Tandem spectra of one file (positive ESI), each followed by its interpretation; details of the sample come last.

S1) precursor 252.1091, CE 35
71.0499 1 C4H7O+
73.0292 2 C3H5O2+
99.0446 3 C5H7O2+
117.0550 8 C5H9O3+
136.0620 100 C5H6N5+ protonated adenine
252.1094 11 C10H14N5O3+ precursor
ID: C10H13N5O3, seen as [M+H]+. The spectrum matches Deoxyadenosine, Nc1ncnc2c1ncn2C1CC(O)C(CO)O1 (MSI level 2). Belongs to Nucleosides, nucleotides, and analogues > Purine nucleosides. Elutes at 3.8 min.

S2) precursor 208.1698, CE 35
57.0707 9 C4H9+
70.0659 7 C4H8N+
96.0813 9 C6H10N+
105.0336 6 C7H5O+
122.0963 7 C8H12N+ (loss of C5H10O)
135.0805 16 C9H11O+ (loss of C4H11N)
152.1072 72 C9H14NO+ (loss of C4H8)
185.0778 9
191.1173 8
208.1698 100 C13H22NO+ precursor
ID: Composition C13H22NO+; not identified further. Confidence 0.98. Elutes at 3.9 min.

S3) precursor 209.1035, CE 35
59.0499 1
87.0447 5 C4H7O2+
89.0604 2
103.0396 6
103.0759 2
106.0657 2
121.0762 2
134.0477 1
147.0554 4 C8H7N2O+ (loss of CH6N2O)
149.0712 24 C8H9N2O+ (loss of CH4N2O)
163.0969 3
175.0505 10
192.0770 100 C9H10N3O2+ (loss of NH3)
209.1036 9 C9H13N4O2+ precursor
ID: Composition C9H13N4O2+; not identified further. Confidence 0.99. Elutes at 4.7 min.

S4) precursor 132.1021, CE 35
69.9934 1
100.0762 46 C5H10NO+ (loss of CH4O)
114.0919 8 C6H12NO+ (loss of H2O)
115.0995 35
122.1385 2
132.1021 100 C6H14NO2+ precursor
ID: Ion C6H14NO2+, likely [M+H]+ of C6H13NO2; structure open. Confidence 0.96. Elutes at 4.8 min.
Structure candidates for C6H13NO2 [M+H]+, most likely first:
4-ethyl-4-oxidomorpholin-4-ium, CC[N+]1([O-])CCOCC1 (19%)
1-nitrohexane, CCCCCC[N+](=O)[O-] (4%)
none of these (77%)

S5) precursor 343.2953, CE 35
57.0708 3 C4H9+
83.0865 2 C6H11+
85.1019 2 C6H13+
95.0863 3 C7H11+
107.8965 1
142.9620 2
154.1228 2
160.0556 2
160.0625 2
183.1747 4 C12H23O+
225.1600 2
240.2325 100 C15H30NO+
338.9136 2
343.2969 2 C19H39N2O3+ precursor
ID: [M+H]+, C19H38N2O3, CCCCCCCCCCCC(=O)NCCC[N+](C)(C)CC(=O)[O-], Lauramidopropyl betaine [level 2] Chain isomers are possible. Class: Organic acids and derivatives > Carboxylic acids and derivatives. Elutes at 4.8 min.

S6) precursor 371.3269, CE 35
57.0561 3
57.0708 6 C4H9+
70.0101 3
71.0864 7 C5H11+
79.0482 4
101.9427 3
136.0621 8
185.8964 3
199.0540 3
268.2637 100 C17H34NO+
336.3275 8
ID: Composition C21H43N2O3+; not identified further. Confidence 0.98. Elutes at 5.1 min.

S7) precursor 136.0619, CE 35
94.0406 1 C4H4N3+ (loss of CH2N2)
119.0358 2 C5H3N4+ (loss of NH3)
136.0620 100 C5H6N5+ precursor
ID: Composition C5H6N5+; not identified further. Confidence 1.00. Elutes at 5.1 min.

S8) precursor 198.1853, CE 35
60.0816 2 C3H10N+
72.0815 1
81.0706 2
83.0862 3 C6H11+
85.0895 1
86.0607 2 C4H8NO+
95.0609 2
97.1015 2 C7H13+
100.1126 40 C6H14N+ (loss of C6H10O)
118.1230 45 C6H16NO+ (loss of C6H8)
138.0914 1
152.1073 3
180.1023 2
198.1855 100 C12H24NO+ precursor
ID: Composition C12H24NO+; not identified further. Confidence 0.99. Elutes at 5.2 min.

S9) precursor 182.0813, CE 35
59.0500 12 C3H7O+
96.0450 11 C5H6NO+ (loss of C4H6O2)
124.0396 100 C6H6NO2+ (loss of C3H6O)
139.1230 2
182.0813 44 C9H12NO3+ precursor
ID: Ion C9H12NO3+, likely [M+H]+ of C9H11NO3; structure open. Likely class: Pyridines and derivatives. Confidence 0.91. Elutes at 5.3 min.
Structure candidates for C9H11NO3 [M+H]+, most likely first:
2-methoxyethyl pyridine-2-carboxylate, COCCOC(=O)c1ccccn1 (19%)
3-hydroxypropyl pyridine-2-carboxylate, O=C(OCCCO)c1ccccn1 (6%)
none of these (75%)

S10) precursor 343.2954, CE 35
57.0707 5 C4H9+
71.0862 3 C5H11+
81.0705 2 C6H9+
83.0862 2 C6H11+
85.1018 3 C6H13+
95.0861 3 C7H11+
107.9677 2
109.1018 2 C8H13+
154.1228 2
183.1746 3 C12H23O+
197.9535 1
205.8009 1
240.2323 100 C15H30NO+
338.9153 2
ID: C19H38N2O3, seen as [M+H]+. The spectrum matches Lauramidopropyl betaine, C(CCCCCCC)CCCC(=O)NCCC[N+](C)(C)CC(=O)[O-] (MSI level 2). Branching and double-bond position are not determined by this spectrum. (Organic acids and derivatives / Carboxylic acids and derivatives). Elutes at 5.6 min.

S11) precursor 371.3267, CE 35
57.0707 3
63.9961 4
81.8704 4
83.0862 3
85.1020 3
101.0604 3
191.1688 4
200.8634 5
211.0871 3
215.8882 29
268.2639 100 C17H34NO+
336.3271 8
353.3548 9
ID: Composition C21H43N2O3+; not identified further. Confidence 0.96. Elutes at 5.7 min.

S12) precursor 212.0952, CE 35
58.0659 1 C3H8N+
59.0500 1 C3H7O+
72.0815 5 C4H10N+
90.0920 10 C4H12NO+
123.0113 8 C3H7O3S+ (loss of C4H11NO)
141.0219 1 C3H9O4S+ (loss of C4H9N)
168.0690 3 C5H14NO3S+ (loss of C2H4O)
212.0953 100 C7H18NO4S+ precursor
ID: Composition C7H18NO4S+; not identified further. Likely class: Organic sulfonic acids and derivatives. Confidence 1.00. Elutes at 6.2 min.

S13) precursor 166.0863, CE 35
103.0547 3 C8H7+ (loss of CH5NO2)
107.0496 2 C7H7O+ (loss of C2H5NO)
120.0810 100 C8H10N+ (loss of CH2O2)
131.0494 3 C9H7O+ (loss of H2O + NH3)
149.0598 2 C9H9O2+ (loss of NH3)
166.0864 6 C9H12NO2+ precursor
ID: Phenylalanine, C9H11NO2, [M+H]+, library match (level 2). SMILES NC(Cc1ccccc1)C(=O)O. Class: Organic acids and derivatives / Carboxylic acids and derivatives. Elutes at 6.8 min.

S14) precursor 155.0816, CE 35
70.0659 1 C4H8N+ (loss of C3H3NO2)
94.0656 1 C6H8N+ (loss of CH3NO2)
111.0920 4 C6H11N2+ (loss of CO2)
141.0659 1 C6H9N2O2+ (loss of CH2)
155.0816 100 C7H11N2O2+ precursor
ID: Ion C7H11N2O2+, likely [M+H]+ of C7H10N2O2; structure open. Confidence 0.96. Elutes at 6.9 min.

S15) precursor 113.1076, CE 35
56.0503 1 C3H6N+ (loss of C3H7N)
58.0660 2 C3H8N+ (loss of C3H5N)
70.0659 8 C4H8N+ (loss of C2H5N)
72.0814 1 C4H10N+ (loss of C2H3N)
84.0815 2 C5H10N+ (loss of CH3N)
96.0813 6 C6H10N+ (loss of NH3)
113.1077 100 C6H13N2+ precursor
ID: Composition C6H13N2+; not identified further. Confidence 1.00. Elutes at 7.3 min.

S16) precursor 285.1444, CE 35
138.0552 2 C7H8NO2+
179.0818 1 C9H11N2O2+
195.0771 1
195.1131 2 C10H15N2O2+ (loss of C3H6O3)
197.0924 32 C9H13N2O3+ (loss of C4H8O2)
224.1158 1
225.1232 1
226.1314 10 C11H18N2O3+•
239.1031 2 C11H15N2O4+ (loss of C2H6O)
239.1394 1
241.0821 19 C10H13N2O5+ (loss of C3H8)
267.1343 1 C13H19N2O4+ (loss of H2O)
270.1213 13 C12H18N2O5+•
285.1446 100 C13H21N2O5+ precursor
ID: Palythene, C13H20N2O5, [M+H]+, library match (level 2). SMILES CC=CNC1=C(OC)C(=NCC(=O)O)CC(O)(CO)C1 Alternative with the same formula: CCC=NC1=C(OC)C(=NCC(=O)O)CC(O)(CO)C1. (Carboxylic acids and derivatives). Elutes at 7.4 min.

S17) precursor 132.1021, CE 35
58.0660 16 C3H8N+ (loss of C3H6O2)
59.0738 17
86.0971 12 C5H12N+ (loss of CH2O2)
132.1021 100 C6H14NO2+ precursor
ID: Composition C6H14NO2+; not identified further. Confidence 1.00. Elutes at 7.4 min.
Structure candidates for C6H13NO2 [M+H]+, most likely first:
Alanine betaine, CC(C(=O)[O-])[N+](C)(C)C (27%)
none of these (73%)

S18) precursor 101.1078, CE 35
57.0708 4 C4H9+ (loss of CH4N2)
59.0612 8 C2H7N2+ (loss of C3H6)
66.9586 2
73.0768 4 C3H9N2+ (loss of C2H4)
74.0972 16 C4H12N+ (loss of HCN)
84.0813 7 C5H10N+ (loss of NH3)
101.1078 100 C5H13N2+ precursor
ID: Ion C5H13N2+, likely [M+H]+ of C5H12N2; structure open. Likely class: Organonitrogen compounds. Confidence 0.97. Elutes at 7.4 min.

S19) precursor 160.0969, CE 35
58.0660 1 C3H8N+
62.9824 1
72.0816 3 C4H10N+ (loss of C3H4O3)
72.0989 1
95.0497 4 C6H7O+ (loss of CH7NO2)
98.0969 9 C6H12N+ (loss of CH2O3)
100.1125 1
105.0452 2
114.0556 1 C5H8NO2+ (loss of C2H6O)
126.1279 1
142.0869 1 C7H12NO2+ (loss of H2O)
142.9963 2
160.0970 100 C7H14NO3+ precursor
ID: Ion C7H14NO3+, likely [M+H]+ of C7H13NO3; structure open. Confidence 0.86. Elutes at 7.5 min.
Structure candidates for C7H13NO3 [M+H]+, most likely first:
Betonicine, C[N+]1(C)CC(O)CC1C(=O)[O-] (17%)
3-hydroxy-1,1-dimethylpyrrolidin-1-ium-2-carboxylate, C[N+]1(C)CCC(O)C1C(=O)[O-] (3%)
none of these (80%)

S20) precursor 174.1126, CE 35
70.0659 1 C4H8N+
70.8945 1
72.0816 1 C4H10N+
102.0919 5 C5H12NO+ (loss of C3H4O2)
111.8970 1
114.0558 1 C5H8NO2+ (loss of C3H8O)
128.1073 2 C7H14NO+ (loss of CH2O2)
128.1313 2
153.0597 1
156.1756 1
162.1856 1
174.1127 100 C8H16NO3+ precursor
ID: Composition C8H16NO3+; not identified further. Confidence 0.97. Elutes at 7.7 min.
Structure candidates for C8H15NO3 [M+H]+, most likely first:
2-hydroxy-1-[(3R)-3-methylmorpholin-4-yl]propan-1-one, CC(O)C(=O)N1CCOCC1C (11%)
3,4-dihydroxy-3-methyl-5-propan-2-ylpyrrolidin-2-one, CC(C)C1NC(=O)C(C)(O)C1O (5%)
none of these (84%)

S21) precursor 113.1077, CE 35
55.0552 1
56.0503 1 C3H6N+ (loss of C3H7N)
58.0660 5 C3H8N+ (loss of C3H5N)
70.0659 32 C4H8N+ (loss of C2H5N)
72.0816 3 C4H10N+ (loss of C2H3N)
81.0580 1
84.0814 2 C5H10N+ (loss of CH3N)
95.0611 1
96.0216 1
96.0279 1
96.0449 1
96.0814 25 C6H10N+ (loss of NH3)
113.1078 100 C6H13N2+ precursor
ID: Composition C6H13N2+; not identified further. Confidence 1.00. Elutes at 7.7 min.

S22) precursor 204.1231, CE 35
60.0816 16 C3H10N+
85.0291 100 C4H5O2+
136.9500 2
144.1020 4
145.0497 16 C6H9O4+ (loss of C3H9N)
162.9293 1
204.1233 60 C9H18NO4+ precursor
ID: Composition C9H18NO4+; not identified further. Likely class: Carboxylic acids and derivatives. Confidence 1.00. Elutes at 8.0 min.

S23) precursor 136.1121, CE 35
67.0550 1 C5H7+ (loss of C4H7N)
121.0889 2 C8H11N+•
136.1122 100 C9H14N+ precursor
ID: Composition C9H14N+; not identified further. Confidence 1.00. Elutes at 8.1 min.

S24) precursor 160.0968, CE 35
72.0815 1 C4H10N+ (loss of C3H4O3)
95.0497 2 C6H7O+ (loss of CH7NO2)
105.0452 1
114.0917 5 C6H12NO+ (loss of CH2O2)
142.0863 1 C7H12NO2+ (loss of H2O)
142.9964 1
160.0970 100 C7H14NO3+ precursor
ID: Ion C7H14NO3+, likely [M+H]+ of C7H13NO3; structure open. Likely class: Carboxylic acids and derivatives. Confidence 0.89. Elutes at 8.2 min.

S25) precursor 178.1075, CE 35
58.0660 6 C3H8N+
69.0343 9 C4H5O+
75.0448 12 C3H7O2+
82.0658 29 C5H8N+ (loss of C2H8O4)
88.0400 57 C3H6NO2+ (loss of C4H10O2)
100.0762 34 C5H10NO+ (loss of C2H6O3)
101.0603 10 C5H9O2+ (loss of C2H7NO2)
114.0918 21 C6H12NO+ (loss of CH2O2 + H2O)
118.0866 7 C5H12NO2+ (loss of C2H4O2)
128.0709 41 C6H10NO2+ (loss of CH6O2)
132.1021 79 C6H14NO2+ (loss of CH2O2)
146.0813 23 C6H12NO3+ (loss of CH4O)
160.0971 11 C7H14NO3+ (loss of H2O)
178.1076 100 C7H16NO4+ precursor
ID: Ion C7H16NO4+, likely [M+H]+ of C7H15NO4; structure open. Likely class: Carboxylic acids and derivatives. Confidence 0.99. Elutes at 8.5 min.

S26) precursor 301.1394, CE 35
163.0504 2 C8H7N2O2+
165.0661 6 C8H9N2O2+
191.0818 1 C10H11N2O2+
193.0975 3 C10H13N2O2+
209.0559 7
213.0872 13 C9H13N2O4+ (loss of C4H8O2)
237.0871 3 C11H13N2O4+ (loss of C2H8O2)
238.0947 1
239.0659 2
242.1262 4 C11H18N2O4+•
253.1182 2
257.0768 16 C10H13N2O6+ (loss of C3H8)
286.1160 10 C12H18N2O6+•
301.1393 100 C13H21N2O6+ precursor
ID: Ion C13H21N2O6+, likely [M+H]+ of C13H20N2O6; structure open. Likely class: Carboxylic acids and derivatives. Confidence 0.97. Elutes at 8.5 min.

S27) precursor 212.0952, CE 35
58.0660 1 C3H8N+
59.0500 1 C3H7O+
72.0816 5 C4H10N+
88.0763 1 C4H10NO+
90.0920 10 C4H12NO+
123.0114 8 C3H7O3S+ (loss of C4H11NO)
141.0216 1 C3H9O4S+ (loss of C4H9N)
168.0691 4 C5H14NO3S+ (loss of C2H4O)
212.0953 100 C7H18NO4S+ precursor
ID: Composition C7H18NO4S+; not identified further. Likely class: Organic sulfonic acids and derivatives. Confidence 1.00. Elutes at 8.7 min.

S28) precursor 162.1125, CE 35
58.0660 9 C3H8N+
59.0738 7
60.0816 1 C3H10N+
90.0556 1 C3H8NO2+ (loss of C4H8O)
144.1020 1 C7H14NO2+ (loss of H2O)
162.1126 100 C7H16NO3+ precursor
ID: Composition C7H16NO3+; not identified further. Confidence 1.00. Elutes at 8.8 min.

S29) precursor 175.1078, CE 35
60.0816 11 C3H10N+
72.0451 2
84.0451 31 C4H6NO+ (loss of C3H9NO2)
102.0554 1
116.0347 9 C4H6NO3+ (loss of C3H9N)
129.1025 12 C6H13N2O+ (loss of CH2O2)
130.0501 10 C5H8NO3+ (loss of C2H7N)
130.0866 3
158.0813 100 C7H12NO3+ (loss of NH3)
160.0996 1
175.1080 16 C7H15N2O3+ precursor
ID: Ion C7H15N2O3+, likely [M+H]+ of C7H14N2O3; structure open. Likely class: Carboxylic acids and derivatives. Confidence 0.94. Elutes at 8.8 min.
Structure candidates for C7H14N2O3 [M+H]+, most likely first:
4-amino-4-oxo-2-(propylamino)butanoic acid, CCCNC(CC(N)=O)C(=O)O (7%)
Theanine, CCNC(=O)CCC(N)C(=O)O (7%)
none of these (86%)

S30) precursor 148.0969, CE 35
58.0660 10 C3H8N+ (loss of C3H6O3)
59.0737 2
60.0816 1
84.0814 9 C5H10N+ (loss of CH2O2 + H2O)
102.0554 2 C4H8NO2+ (loss of C2H6O)
102.0918 43 C5H12NO+ (loss of CH2O2)
104.0711 4 C4H10NO2+ (loss of C2H4O)
118.0865 2 C5H12NO2+ (loss of CH2O)
130.0865 1
148.0969 100 C6H14NO3+ precursor
ID: Composition C6H14NO3+; not identified further. Likely class: Carboxylic acids and derivatives. Confidence 1.00. Elutes at 8.8 min.

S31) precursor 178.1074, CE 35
58.0660 6 C3H8N+
69.0343 9 C4H5O+
75.0448 14 C3H7O2+
82.0658 28 C5H8N+ (loss of C2H8O4)
88.0399 62 C3H6NO2+ (loss of C4H10O2)
100.0762 31 C5H10NO+ (loss of C2H6O3)
101.0602 10 C5H9O2+ (loss of C2H7NO2)
114.0917 23 C6H12NO+ (loss of CH2O2 + H2O)
118.0866 6 C5H12NO2+ (loss of C2H4O2)
128.0708 45 C6H10NO2+ (loss of CH6O2)
132.1021 84 C6H14NO2+ (loss of CH2O2)
146.0813 24 C6H12NO3+ (loss of CH4O)
160.0970 10 C7H14NO3+ (loss of H2O)
178.1075 100 C7H16NO4+ precursor
ID: Ion C7H16NO4+, likely [M+H]+ of C7H15NO4; structure open. Likely class: Carboxylic acids and derivatives. Confidence 0.99. Elutes at 8.9 min.

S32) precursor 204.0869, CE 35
84.0450 19 C4H6NO+
96.0445 8 C5H6NO+
98.0605 13 C5H8NO+
126.0553 49 C6H8NO2+ (loss of C2H6O3)
136.9498 15
138.0551 100 C7H8NO2+ (loss of CH6O3)
144.0656 34 C6H10NO3+ (loss of C2H4O2)
154.9982 6
162.0989 6
162.9291 18
168.0656 19 C8H10NO3+ (loss of 2 H2O)
180.9395 10
186.0760 16 C8H12NO4+ (loss of H2O)
204.0877 7 C8H14NO5+ precursor
ID: C8H15NO6, seen as [M+H-H2O]+. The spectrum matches N-acetylglucosamine, CC(O)=NC1C(O)OC(CO)C(O)C1O (MSI level 2). Could also be N-Acetyl-D-Mannosamine (CC(=O)NC(C=O)C(O)C(O)C(O)CO). Class: Organooxygen compounds. Elutes at 8.9 min.

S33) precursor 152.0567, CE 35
109.0514 1 C4H5N4+ (loss of HNCO)
110.0354 3 C4H4N3O+ (loss of CH2N2)
128.0458 1
135.0304 4 C5H3N4O+ (loss of NH3)
152.0568 100 C5H6N5O+ precursor
ID: Composition C5H6N5O+; not identified further. Likely class: Imidazopyrimidines. Confidence 1.00. Elutes at 8.9 min.

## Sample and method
Mass spectrometer: Q Exactive
This injection: method: HILIC positive mode DDA; run type: pooled QC; chromatography: HILIC; SeQuant ZIC- pHILIC (150 x 2.1mm,5um); material: Marine particulate matter
Dataset: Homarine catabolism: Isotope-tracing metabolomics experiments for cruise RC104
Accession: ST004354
